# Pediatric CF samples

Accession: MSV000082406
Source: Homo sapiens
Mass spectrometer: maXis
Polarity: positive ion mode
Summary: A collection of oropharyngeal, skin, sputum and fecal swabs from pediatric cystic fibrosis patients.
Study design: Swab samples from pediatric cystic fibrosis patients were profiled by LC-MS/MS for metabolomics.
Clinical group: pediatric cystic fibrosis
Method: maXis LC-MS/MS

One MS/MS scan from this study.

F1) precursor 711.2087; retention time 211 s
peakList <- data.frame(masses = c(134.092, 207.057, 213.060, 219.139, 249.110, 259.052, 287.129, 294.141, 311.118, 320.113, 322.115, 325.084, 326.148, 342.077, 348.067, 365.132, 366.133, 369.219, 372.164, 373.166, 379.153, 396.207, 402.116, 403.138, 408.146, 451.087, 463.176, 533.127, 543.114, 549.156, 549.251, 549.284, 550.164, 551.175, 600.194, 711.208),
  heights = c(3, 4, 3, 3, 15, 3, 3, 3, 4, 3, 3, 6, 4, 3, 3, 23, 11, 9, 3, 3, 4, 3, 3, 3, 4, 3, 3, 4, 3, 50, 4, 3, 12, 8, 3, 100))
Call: Composition C30H40NaO18+; not identified further.
Peaks:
- 213.060 C6H13O8+
- 249.110 C12H18NaO4+
- 365.132 C29H17+
- 379.153 C23H23O5+
- 403.138 C21H23O8+
- 451.087 C20H19O12+
- 533.127 C23H26NaO13+ (C7H14O5 lost)
- 543.114 C17H28NaO18+ (C13H12 lost)
- 549.156 C24H30NaO13+ (C6H10O5 lost)
- 711.208 C30H40NaO18+ (precursor)
